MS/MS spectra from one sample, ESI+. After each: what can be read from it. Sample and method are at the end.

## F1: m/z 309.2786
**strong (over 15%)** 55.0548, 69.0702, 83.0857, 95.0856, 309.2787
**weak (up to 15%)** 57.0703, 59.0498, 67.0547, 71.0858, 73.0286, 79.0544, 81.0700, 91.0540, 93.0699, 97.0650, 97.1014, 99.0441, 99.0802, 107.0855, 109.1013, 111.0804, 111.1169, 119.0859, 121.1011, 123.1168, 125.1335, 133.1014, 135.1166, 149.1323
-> Ion formula C20H37O2+; adduct and structure open. Confidence 1.00. Observed at 505 s.
Fragment ions: m/z 55.0548 C4H7+ | m/z 57.0703 C4H9+ | m/z 67.0547 C5H7+ | m/z 69.0702 C5H9+ | m/z 71.0858 C5H11+ | m/z 73.0286 C3H5O2+ | m/z 79.0544 C6H7+ | m/z 81.0700 C6H9+ | m/z 83.0857 C6H11+ | m/z 91.0540 C7H7+ | m/z 93.0699 C7H9+ | m/z 95.0856 C7H11+ | m/z 97.0650 C6H9O+ | m/z 97.1014 C7H13+ | m/z 99.0441 C5H7O2+ | m/z 107.0855 C8H11+ | m/z 109.1013 C8H13+ | m/z 111.1169 C8H15+ | m/z 121.1011 C9H13+ | m/z 123.1168 C9H15+ | m/z 133.1014 C10H13+ | m/z 135.1166 C10H15+ | m/z 309.2787 C20H37O2+ (precursor)

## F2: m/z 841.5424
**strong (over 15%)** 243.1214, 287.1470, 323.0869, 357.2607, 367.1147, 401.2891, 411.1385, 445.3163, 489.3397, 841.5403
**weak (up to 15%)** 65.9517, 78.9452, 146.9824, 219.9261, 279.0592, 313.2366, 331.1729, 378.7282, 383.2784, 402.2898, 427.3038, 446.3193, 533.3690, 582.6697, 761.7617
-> Unassigned. Observed at 496 s.

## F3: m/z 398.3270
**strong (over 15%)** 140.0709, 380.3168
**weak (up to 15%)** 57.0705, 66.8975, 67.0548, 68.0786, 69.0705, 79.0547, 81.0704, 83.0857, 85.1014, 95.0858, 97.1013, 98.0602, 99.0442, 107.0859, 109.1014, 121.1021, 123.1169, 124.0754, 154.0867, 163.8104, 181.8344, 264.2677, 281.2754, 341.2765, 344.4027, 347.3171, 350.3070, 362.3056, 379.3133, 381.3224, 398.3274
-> Ion formula C23H44NO4+; adduct and structure open. Confidence 0.99. Observed at 493 s.
Fragment ions: m/z 57.0705 C4H9+ | m/z 95.0858 C7H11+ | m/z 98.0602 C5H8NO+ | m/z 99.0442 C5H7O2+ | m/z 140.0709 C7H10NO2+ | m/z 350.3070 C22H40NO2+ (CH4O2 lost) | m/z 362.3056 C23H40NO2+ (2 H2O lost) | m/z 380.3168 C23H42NO3+ (H2O lost) | m/z 398.3274 C23H44NO4+ (precursor)

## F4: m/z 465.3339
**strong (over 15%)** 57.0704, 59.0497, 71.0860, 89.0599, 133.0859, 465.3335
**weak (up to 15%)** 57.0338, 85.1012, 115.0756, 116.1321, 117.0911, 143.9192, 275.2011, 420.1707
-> Ion formula C29H46NaO3+; adduct and structure open. This ion alone may not settle the call. Confidence 0.94. Observed at 512 s.
Fragment ions: m/z 57.0338 C3H5O+ | m/z 57.0704 C4H9+ | m/z 59.0497 C3H7O+ | m/z 71.0860 C5H11+ | m/z 85.1012 C6H13+ | m/z 115.0756 C6H11O2+ | m/z 117.0911 C6H13O2+ | m/z 275.2011 C18H27O2+ | m/z 465.3335 C29H46NaO3+ (precursor)

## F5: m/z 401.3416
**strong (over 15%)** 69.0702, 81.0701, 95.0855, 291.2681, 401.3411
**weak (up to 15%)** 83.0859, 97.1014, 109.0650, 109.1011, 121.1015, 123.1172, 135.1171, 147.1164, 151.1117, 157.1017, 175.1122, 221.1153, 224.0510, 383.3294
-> Ion formula C27H45O2+; adduct and structure open. Confidence 0.99. Observed at 527 s.
Fragment ions: m/z 69.0702 C5H9+ | m/z 81.0701 C6H9+ | m/z 83.0859 C6H11+ | m/z 95.0855 C7H11+ | m/z 97.1014 C7H13+ | m/z 109.0650 C7H9O+ | m/z 109.1011 C8H13+ | m/z 121.1015 C9H13+ | m/z 123.1172 C9H15+ | m/z 135.1171 C10H15+ | m/z 147.1164 C11H15+ | m/z 151.1117 C10H15O+ | m/z 157.1017 C12H13+ | m/z 175.1122 C12H15O+ | m/z 291.2681 C20H35O+ | m/z 401.3411 C27H45O2+ (precursor)

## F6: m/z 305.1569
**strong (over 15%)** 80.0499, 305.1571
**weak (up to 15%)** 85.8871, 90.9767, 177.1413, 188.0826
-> No annotation. Observed at 521 s.

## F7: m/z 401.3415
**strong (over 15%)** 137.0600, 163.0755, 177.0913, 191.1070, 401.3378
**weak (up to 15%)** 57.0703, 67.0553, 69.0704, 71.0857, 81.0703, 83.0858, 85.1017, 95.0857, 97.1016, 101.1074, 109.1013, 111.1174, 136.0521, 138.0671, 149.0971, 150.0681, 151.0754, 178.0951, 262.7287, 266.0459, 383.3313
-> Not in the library, but it fragments like delta-Tocopherol (Cc1cc(O)cc2c1OC(C)(CCCC(C)CCCC(C)CCCC(C)C)CC2) offset by -2.0157 = -H2. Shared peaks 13, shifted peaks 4. Formula C27H44O2, [M+H]+. Probably two fewer hydrogens (one more ring or double bond); the site is not known. Treat the relationship as a lead only. Observed at 494 s.
Fragment ions: m/z 57.0703 C4H9+ | m/z 69.0704 C5H9+ | m/z 71.0857 C5H11+ | m/z 81.0703 C6H9+ | m/z 83.0858 C6H11+ | m/z 85.1017 C6H13+ | m/z 95.0857 C7H11+ | m/z 97.1016 C7H13+ | m/z 109.1013 C8H13+ | m/z 111.1174 C8H15+ | m/z 137.0600 C8H9O2+ | m/z 149.0971 C10H13O+ | m/z 151.0754 C9H11O2+ | m/z 163.0755 C10H11O2+ | m/z 177.0913 C11H13O2+ | m/z 191.1070 C12H15O2+ | m/z 401.3378 C27H45O2+ (precursor)

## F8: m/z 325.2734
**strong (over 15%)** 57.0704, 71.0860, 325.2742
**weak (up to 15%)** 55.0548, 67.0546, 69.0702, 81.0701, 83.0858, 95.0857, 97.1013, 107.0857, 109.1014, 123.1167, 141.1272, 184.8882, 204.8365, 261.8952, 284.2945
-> Ion formula C20H37O3+; adduct and structure open. Confidence 1.00. Observed at 513 s.
Fragment ions: m/z 55.0548 C4H7+ | m/z 57.0704 C4H9+ | m/z 67.0546 C5H7+ | m/z 69.0702 C5H9+ | m/z 71.0860 C5H11+ | m/z 81.0701 C6H9+ | m/z 83.0858 C6H11+ | m/z 95.0857 C7H11+ | m/z 97.1013 C7H13+ | m/z 107.0857 C8H11+ | m/z 109.1014 C8H13+ | m/z 123.1167 C9H15+ | m/z 141.1272 C9H17O+ | m/z 325.2742 C20H37O3+ (precursor)

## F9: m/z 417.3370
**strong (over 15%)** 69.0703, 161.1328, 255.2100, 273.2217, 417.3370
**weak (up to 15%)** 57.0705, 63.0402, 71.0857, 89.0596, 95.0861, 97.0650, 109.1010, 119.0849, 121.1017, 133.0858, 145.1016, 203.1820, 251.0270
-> C27H44O3, [M+H]+: Tigogenin or an isomer (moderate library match). CC1CCC2(OC1)OC1CC3C4CCC5CC(O)CCC5(C)C4CCC3(C)C1C2C. Compound class: Lipids and lipid-like molecules / Prenol lipids. Observed at 488 s.
Fragment ions: m/z 69.0703 C5H9+ | m/z 95.0861 C7H11+ | m/z 97.0650 C6H9O+ | m/z 109.1010 C8H13+ | m/z 121.1017 C9H13+ | m/z 145.1016 C11H13+ | m/z 161.1328 C12H17+ | m/z 255.2100 C19H27+ | m/z 273.2217 C19H29O+ | m/z 417.3370 C27H45O3+ (precursor)

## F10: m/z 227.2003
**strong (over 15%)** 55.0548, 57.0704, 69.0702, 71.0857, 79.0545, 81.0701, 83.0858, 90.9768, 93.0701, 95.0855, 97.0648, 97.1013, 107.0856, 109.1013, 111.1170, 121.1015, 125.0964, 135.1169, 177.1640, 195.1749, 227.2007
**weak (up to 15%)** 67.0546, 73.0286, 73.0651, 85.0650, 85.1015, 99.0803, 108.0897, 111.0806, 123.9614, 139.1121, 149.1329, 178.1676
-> Ion formula C14H27O2+; adduct and structure open. Class: Fatty Acyls. Confidence 1.00. Observed at 480 s.
Fragment ions: m/z 55.0548 C4H7+ | m/z 57.0704 C4H9+ | m/z 67.0546 C5H7+ | m/z 69.0702 C5H9+ | m/z 71.0857 C5H11+ | m/z 79.0545 C6H7+ | m/z 81.0701 C6H9+ | m/z 83.0858 C6H11+ | m/z 85.0650 C5H9O+ | m/z 85.1015 C6H13+ | m/z 93.0701 C7H9+ | m/z 95.0855 C7H11+ | m/z 97.0648 C6H9O+ | m/z 97.1013 C7H13+ | m/z 99.0803 C6H11O+ | m/z 107.0856 C8H11+ | m/z 109.1013 C8H13+ | m/z 111.0806 C7H11O+ | m/z 111.1170 C8H15+ | m/z 121.1015 C9H13+ | m/z 125.0964 C8H13O+ | m/z 139.1121 C9H15O+ (C5H12O lost) | m/z 149.1329 C11H17+ (C3H10O2 lost) | m/z 177.1640 C13H21+ (CH6O2 lost) | m/z 195.1749 C13H23O+ (CH4O lost) | m/z 227.2007 C14H27O2+ (precursor)

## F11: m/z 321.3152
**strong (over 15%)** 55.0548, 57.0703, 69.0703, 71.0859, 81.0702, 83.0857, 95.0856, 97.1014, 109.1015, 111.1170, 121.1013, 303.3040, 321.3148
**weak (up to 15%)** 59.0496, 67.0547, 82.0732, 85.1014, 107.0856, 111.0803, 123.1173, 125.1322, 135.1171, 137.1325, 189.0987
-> Ion formula C22H41O+; adduct and structure open. Class: Fatty Acyls. Confidence 1.00. Observed at 545 s.
Fragment ions: m/z 55.0548 C4H7+ | m/z 57.0703 C4H9+ | m/z 59.0496 C3H7O+ | m/z 67.0547 C5H7+ | m/z 69.0703 C5H9+ | m/z 71.0859 C5H11+ | m/z 81.0702 C6H9+ | m/z 83.0857 C6H11+ | m/z 85.1014 C6H13+ | m/z 95.0856 C7H11+ | m/z 97.1014 C7H13+ | m/z 107.0856 C8H11+ | m/z 109.1015 C8H13+ | m/z 111.0803 C7H11O+ | m/z 111.1170 C8H15+ | m/z 121.1013 C9H13+ | m/z 123.1173 C9H15+ | m/z 125.1322 C9H17+ | m/z 135.1171 C10H15+ | m/z 137.1325 C10H17+ | m/z 303.3040 C22H39+ (H2O lost) | m/z 321.3148 C22H41O+ (precursor)

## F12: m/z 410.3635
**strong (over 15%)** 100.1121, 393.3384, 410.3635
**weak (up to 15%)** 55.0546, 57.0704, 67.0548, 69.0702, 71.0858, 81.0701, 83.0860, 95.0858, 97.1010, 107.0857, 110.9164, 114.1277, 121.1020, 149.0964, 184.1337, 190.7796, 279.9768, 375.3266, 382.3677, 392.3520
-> Ion formula C25H48NO3+; adduct and structure open. Confidence 0.99. Observed at 504 s.
Fragment ions: m/z 55.0546 C4H7+ | m/z 57.0704 C4H9+ | m/z 67.0548 C5H7+ | m/z 69.0702 C5H9+ | m/z 71.0858 C5H11+ | m/z 81.0701 C6H9+ | m/z 83.0860 C6H11+ | m/z 95.0858 C7H11+ | m/z 97.1010 C7H13+ | m/z 100.1121 C6H14N+ | m/z 107.0857 C8H11+ | m/z 114.1277 C7H16N+ | m/z 121.1020 C9H13+ | m/z 149.0964 C10H13O+ | m/z 184.1337 C10H18NO2+ | m/z 375.3266 C25H43O2+ (H2O + NH3 lost) | m/z 382.3677 C24H48NO2+ (CO lost) | m/z 392.3520 C25H46NO2+ (H2O lost) | m/z 393.3384 C25H45O3+ (NH3 lost) | m/z 410.3635 C25H48NO3+ (precursor)

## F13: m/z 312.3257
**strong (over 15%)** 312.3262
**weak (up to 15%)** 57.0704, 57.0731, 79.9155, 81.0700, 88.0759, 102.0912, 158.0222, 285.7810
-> C20H42NO+; most likely C20H41NO as [M+H]+. No structure assigned. Confidence 0.93. Observed at 541 s.
Fragment ions: m/z 57.0704 C4H9+ | m/z 81.0700 C6H9+ | m/z 88.0759 C4H10NO+ | m/z 102.0912 C5H12NO+ | m/z 312.3262 C20H42NO+ (precursor)
Structure candidates for C20H41NO [M+H]+, most likely first: 4-hexadecylmorpholine, CCCCCCCCCCCCCCCCN1CCOCC1: 0.49 | Icosanamide, CCCCCCCCCCCCCCCCCCCC(N)=O: 0.12 | other: 0.39

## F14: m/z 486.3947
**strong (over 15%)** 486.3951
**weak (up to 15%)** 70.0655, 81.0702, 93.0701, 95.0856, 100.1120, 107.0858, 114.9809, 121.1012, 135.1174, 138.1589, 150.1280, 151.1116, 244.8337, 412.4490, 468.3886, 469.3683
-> Ion formula probably C31H52NO3+. Confidence 0.90. Observed at 517 s.
Fragment ions: m/z 70.0655 C4H8N+ | m/z 81.0702 C6H9+ | m/z 93.0701 C7H9+ | m/z 95.0856 C7H11+ | m/z 100.1120 C6H14N+ | m/z 107.0858 C8H11+ | m/z 121.1012 C9H13+ | m/z 135.1174 C10H15+ | m/z 150.1280 C10H16N+ | m/z 151.1116 C10H15O+ | m/z 469.3683 C31H49O3+ (NH3 lost) | m/z 486.3951 C31H52NO3+ (precursor)

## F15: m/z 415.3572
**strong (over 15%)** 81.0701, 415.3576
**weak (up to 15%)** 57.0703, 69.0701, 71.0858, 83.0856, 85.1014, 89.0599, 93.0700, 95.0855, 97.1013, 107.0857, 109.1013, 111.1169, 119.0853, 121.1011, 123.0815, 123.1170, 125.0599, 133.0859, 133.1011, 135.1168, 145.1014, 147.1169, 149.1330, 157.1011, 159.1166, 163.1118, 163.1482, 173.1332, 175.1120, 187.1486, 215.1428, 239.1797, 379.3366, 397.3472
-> C28H47O2+; most likely C28H46O2 as [M+H]+. No structure assigned. Class: Steroids and steroid derivatives. Confidence 0.83. Observed at 543 s.
Fragment ions: m/z 57.0703 C4H9+ | m/z 69.0701 C5H9+ | m/z 71.0858 C5H11+ | m/z 81.0701 C6H9+ | m/z 83.0856 C6H11+ | m/z 85.1014 C6H13+ | m/z 93.0700 C7H9+ | m/z 95.0855 C7H11+ | m/z 97.1013 C7H13+ | m/z 107.0857 C8H11+ | m/z 109.1013 C8H13+ | m/z 111.1169 C8H15+ | m/z 119.0853 C9H11+ | m/z 121.1011 C9H13+ | m/z 123.0815 C8H11O+ | m/z 123.1170 C9H15+ | m/z 125.0599 C7H9O2+ | m/z 133.1011 C10H13+ | m/z 135.1168 C10H15+ | m/z 145.1014 C11H13+ | m/z 147.1169 C11H15+ | m/z 149.1330 C11H17+ | m/z 157.1011 C12H13+ | m/z 159.1166 C12H15+ | m/z 163.1118 C11H15O+ | m/z 163.1482 C12H19+ | m/z 173.1332 C13H17+ | m/z 175.1120 C12H15O+ | m/z 187.1486 C14H19+ | m/z 215.1428 C15H19O+ | m/z 379.3366 C28H43+ (2 H2O lost) | m/z 397.3472 C28H45O+ (H2O lost) | m/z 415.3576 C28H47O2+ (precursor)
Structure candidates for C28H46O2 [M+H]+, most likely first: 7-Ketocampesterol, CC(C)C(C)CCC(C)C1CCC2C3C(=O)C=C4CC(O)CCC4(C)C3CCC12C: 0.12 | CC(C)C(C)CCC(C)C1CCC2C3C(C=O)=C4CC(O)CCC4(C)C3CCC12C: 0.10 | 5a-Campestan-3,6-dion, CC(C)C(C)CCC(C)C1CCC2C3CC(=O)C4CC(=O)CCC4(C)C3CCC12C: 0.04 | CCC(CCCC1CCC2C3C(=O)C=C4CC(O)CCC4(C)C3CCC12C)C(C)C: 0.04 | CC(CCCC(C)(C)C)C1CCC2C3C(=O)C=C4CC(O)CCC4(C)C3CCC12C: 0.03 | other: 0.67

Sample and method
Sample origin: Homo sapiens
Acquired on: Q Exactive
Run details: swab type: S2; extract: 50% methanol; method: C18 RP-UHPLC Q Exactive positive; material: feces
Project: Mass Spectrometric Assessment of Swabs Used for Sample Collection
Tags: Swab, metabolomics, GNPS, feces
MassIVE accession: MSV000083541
